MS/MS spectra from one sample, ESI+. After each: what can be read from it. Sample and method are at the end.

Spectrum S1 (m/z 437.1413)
110.0716 3
127.0869 3
129.1025 5
136.0760 2
156.0771 3
173.1289 14 C8H17N2O2+
175.1195 3
182.0816 3
199.1081 19 C9H15N2O3+
217.1188 2
228.0874 7 C10H14NO5+
245.1138 32 C10H17N2O5+
246.0978 7 C10H16NO6+
246.1171 2
257.1504 2
263.1245 35 C10H19N2O6+
283.1295 15 C13H19N2O5+
293.1137 4
301.1401 3
309.1088 19 C14H17N2O6+
319.0933 44 C15H15N2O6+
320.0966 4
322.1883 6
327.1194 12 C14H19N2O7+
329.1353 7 C14H21N2O7+
337.1039 17 C15H17N2O7+
345.1303 5 C14H21N2O8+ (loss of C2H4O4)
347.0886 4 C16H15N2O7+ (loss of H10O5)
347.1459 5 C14H23N2O8+ (loss of C2H2O4)
355.1145 100 C15H19N2O8+ (loss of CH6O4)
356.1179 11
373.1252 37 C15H21N2O9+ (loss of CH2O2 + H2O)
374.1283 5
391.1358 10 C15H23N2O10+ (loss of CH2O2)
419.1305 15 C16H23N2O11+ (loss of H2O)
437.1406 5 C16H25N2O12+ precursor
ID: Likely formula C16H24N2O12 ([M+H]+, ion C16H25N2O12+). Confidence 1.00. tR 37 s.
Chance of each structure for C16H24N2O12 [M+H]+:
  0.27 Rhizoferrin, O=C(O)CC(O)(CC(=O)NCCCCNC(=O)CC(O)(CC(=O)O)C(=O)O)C(=O)O
  0.08 O=C(CC(O)C(C(=O)O)C(=O)O)NCCCCNC(=O)CC(O)C(C(=O)O)C(=O)O
  0.65 not listed

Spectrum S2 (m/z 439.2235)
107.0858 2 C8H11+
111.0807 1 C7H11O+
115.0756 2 C6H11O2+
123.0417 1
123.0806 2 C8H11O+
131.0704 1 C6H11O3+
135.1170 2 C10H15+
146.0602 1 C9H8NO+
153.1277 12 C10H17O+
158.0602 1 C10H8NO+
160.0759 1 C10H10NO+
169.0769 1 C11H9N2+
185.0712 1 C11H9N2O+
195.0921 1 C13H11N2+
213.1024 5 C13H13N2O+
223.0861 1 C14H11N2O+
231.0768 2 C12H11N2O3+
234.1486 1
237.1099 1
241.0977 19 C14H13N2O2+
242.1009 2
245.0928 1 C13H13N2O3+
246.1491 1 C15H20NO2+
248.1651 1 C15H22NO2+
257.0922 1 C14H13N2O3+
259.1085 5 C14H15N2O3+
285.0877 21 C15H13N2O4+
286.0904 3
292.1554 1 C16H22NO4+
294.1700 1 C16H24NO4+
306.1712 3 C17H24NO4+
377.2234 1 C24H29N2O2+ (loss of CH2O3)
393.2189 2 C24H29N2O3+ (loss of CH2O2)
411.2281 2 C24H31N2O4+ (loss of CO)
421.2130 5 C25H29N2O4+ (loss of H2O)
439.2237 100 C25H31N2O5+ precursor
ID: Likely formula C25H30N2O5 ([M+H]+, ion C25H31N2O5+). Confidence 0.71. tR 398 s.

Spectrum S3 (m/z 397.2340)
111.0442 22 C6H7O2+
113.0597 6 C6H9O2+
114.0552 19 C5H8NO2+
116.0708 60 C5H10NO2+
138.0551 8 C7H8NO2+
148.0758 20 C9H10NO+
156.0658 34 C7H10NO3+
163.0867 8 C9H11N2O+
164.0946 7
165.1026 15 C9H13N2O+
182.0818 13 C9H12NO3+
192.0658 52 C10H10NO3+
205.0974 7 C11H13N2O2+
207.1131 19 C11H15N2O2+
209.0924 14 C10H13N2O3+
223.1080 11 C11H15N2O3+
224.0922 10 C11H14NO4+
225.1241 10 C11H17N2O3+
233.0928 15
248.1649 10 C15H22NO2+
251.1031 43 C12H15N2O4+
266.1755 21 C15H24NO3+
269.1137 100 C12H17N2O5+
270.1166 7
300.1962 6 C19H26NO2+ (loss of CH7NO4)
315.2071 6 C19H27N2O2+ (loss of CH6O4)
317.2230 13 C19H29N2O2+ (loss of CH4O4)
333.2180 15 C19H29N2O3+ (loss of CH2O2 + H2O)
334.2016 6 C19H28NO4+ (loss of CH5NO2)
335.2334 16 C19H31N2O3+ (loss of CH2O3)
343.2020 7 C20H27N2O3+ (loss of 3 H2O)
351.2276 6 C19H31N2O4+ (loss of CH2O2)
361.2129 39 C20H29N2O4+ (loss of 2 H2O)
362.2162 10
379.2236 65 C20H31N2O5+ (loss of H2O)
380.2276 9
ID: Likely formula C20H32N2O6 ([M+H]+, ion C20H33N2O6+). Confidence 0.85. tR 297 s.

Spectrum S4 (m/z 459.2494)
111.0440 1
202.0739 1
203.0816 3
233.0925 6 C12H13N2O3+
241.0979 6 C14H13N2O2+
259.1089 2
269.1366 1
285.0877 7 C15H13N2O4+
287.1027 1
313.1188 6 C17H17N2O4+
314.3864 1
315.0982 7 C16H15N2O5+
316.1041 1
395.2337 18 C24H31N2O3+ (loss of CH2O2 + H2O)
396.2377 3
423.2285 38 C25H31N2O4+ (loss of 2 H2O)
424.2325 6
441.2391 100 C25H33N2O5+ (loss of H2O)
442.2428 16
459.2494 7 C25H35N2O6+ precursor
ID: Likely formula C25H34N2O6 ([M+H]+, ion C25H35N2O6+). Confidence 0.76. tR 331 s.

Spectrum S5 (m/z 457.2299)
111.1170 1
150.1281 2
164.1440 1
193.0360 2
195.0517 11 C7H7N4O3+
207.0515 2
221.0678 3
235.0829 3
249.0991 3
263.1143 2
275.0994 1
277.1666 5 C14H21N4O2+
305.1615 44 C15H21N4O3+
306.1650 4
309.0838 3
311.0993 7 C12H15N4O6+
325.2133 2
327.0944 4 C12H15N4O7+
329.1099 22 C12H17N4O7+
330.1128 2
341.1096 2
393.2141 6 C19H29N4O5+ (loss of CH2O2 + H2O)
394.1971 5 C19H28N3O6+ (loss of CH5NO2)
411.2247 32 C19H31N4O6+ (loss of CH2O2)
412.2281 6
421.2092 9 C20H29N4O6+ (loss of 2 H2O)
422.2120 1
439.2197 100 C20H31N4O7+ (loss of H2O)
440.2229 18
457.2286 2 C20H33N4O8+ precursor
ID: Likely formula C20H32N4O8 ([M+H]+, ion C20H33N4O8+). Likely class: Pteridines and derivatives. Confidence 0.97. tR 253 s.

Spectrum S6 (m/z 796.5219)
103.8643 3
106.8819 2
107.0861 2 C8H11+
107.9169 3
111.0808 3 C7H11O+
115.1342 2
119.0990 2
121.1014 7 C9H13+
125.0602 3
125.0963 16 C8H13O+
139.1123 3
143.0706 14 C7H11O3+
163.1120 4 C11H15O+
167.1070 25 C10H15O2+
181.1227 78 C11H17O2+
185.1175 30 C10H17O3+
199.1332 100 C11H19O3+
200.1363 9
237.0779 3
272.2345 3
280.7922 3
365.2343 3
383.2441 18 C21H35O6+
396.8961 3
397.2580 4 C22H37O6+
481.4770 3
495.8968 3
581.3719 3
796.5226 19 C43H74NO12+ precursor
ID: [M+NH4]+, C43H70O12, C1(C)CC2CCC(O2)C(C)C(=O)OC(CC)CC2CCC(O2)C(C)C(=O)OC(CC)CC2CCC(O2)C(C)C(=O)OC(CC)CC2CCC(O2)C(C)C(=O)O1, Trinactin [level 2]. Belongs to Phenylpropanoids and polyketides > Macrolides and analogues. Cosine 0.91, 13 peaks. tR 536 s.

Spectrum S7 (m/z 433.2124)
102.0551 3
110.0716 4
120.0811 2
127.0867 3
129.1024 11
130.0501 2
132.1022 2
153.1025 17 C8H13N2O+
158.1178 3
173.0561 3
176.0381 3
181.0974 25 C9H13N2O2+
187.0717 3
187.1446 2
189.1239 4
197.1286 6 C10H17N2O2+
201.1236 7 C9H17N2O3+
217.1009 7
225.1240 3
229.1186 3
233.1324 9
243.1344 3
245.0959 100 C10H17N2O3S+
246.0998 7
247.1294 4 C10H19N2O5+
261.1273 8 C11H21N2O3S+
272.1606 4 C12H22N3O4+
279.1346 3
294.1819 5 C15H24N3O3+
300.1556 2
330.1845 2
336.1594 10 C13H26N3O5S+ (loss of C5H7NO)
358.1802 12 C16H28N3O4S+ (loss of C2H5NO2)
369.2137 19 C17H29N4O5+ (loss of CH4OS)
388.2646 2
433.2120 17 C18H33N4O6S+ precursor
ID: Likely formula C18H32N4O6S ([M+H]+, ion C18H33N4O6S+). Likely class: Polypeptides. Confidence 0.96. tR 65 s.

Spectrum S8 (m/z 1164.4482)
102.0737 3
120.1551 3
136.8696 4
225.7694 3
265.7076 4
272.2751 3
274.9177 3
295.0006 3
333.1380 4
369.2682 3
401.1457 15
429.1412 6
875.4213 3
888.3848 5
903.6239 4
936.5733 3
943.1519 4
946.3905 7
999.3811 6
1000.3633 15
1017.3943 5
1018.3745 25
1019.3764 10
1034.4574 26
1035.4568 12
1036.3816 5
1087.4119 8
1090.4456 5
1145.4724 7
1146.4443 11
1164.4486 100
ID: Unknown. tR 75 s.

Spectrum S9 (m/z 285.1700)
105.0701 5 C8H9+
107.0856 5 C8H11+
109.1014 8 C8H13+
119.0857 12 C9H11+
131.0858 7 C10H11+
133.1014 8 C10H13+
135.0806 5 C9H11O+
139.0392 100 C7H7O3+
143.0858 6 C11H11+
145.1015 11 C11H13+
147.0807 6 C10H11O+
147.1171 5 C11H15+
149.0600 6 C9H9O2+
153.0549 25 C8H9O3+
157.1017 5 C12H13+
159.1171 5 C12H15+
161.0964 10
161.1329 8 C12H17+
163.0757 5
165.0548 5
167.0706 8 C9H11O3+
171.0808 7 C12H11O+
175.0757 13
175.1485 15 C13H19+
185.1328 21 C14H17+
187.1485 9 C14H19+ (loss of CH6O5)
189.0912 9 C12H13O2+ (loss of C3H12O3)
203.1434 66 C14H19O+ (loss of CH6O4)
204.1467 6
205.1591 22 C14H21O+ (loss of CH4O4)
213.1277 27 C15H17O+ (loss of H8O4)
221.1539 9 C14H21O2+ (loss of CH2O2 + H2O)
231.1384 97 C15H19O2+ (loss of 3 H2O)
232.1419 10
249.1490 34 C15H21O3+ (loss of 2 H2O)
267.1596 6 C15H23O4+ (loss of H2O)
ID: Ion formula C15H25O5+; adduct and structure open. Confidence 1.00. tR 338 s.

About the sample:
Species: Pseudomonas sp. OV397
Instrument: Q Exactive
Method: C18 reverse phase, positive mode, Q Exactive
Extract: methanol-water (1:1)
Material: culture supernatant
Strain: Pseudomonas sp. OV397
Medium: R2A
Dataset: Populus trees 153 microbial isolates
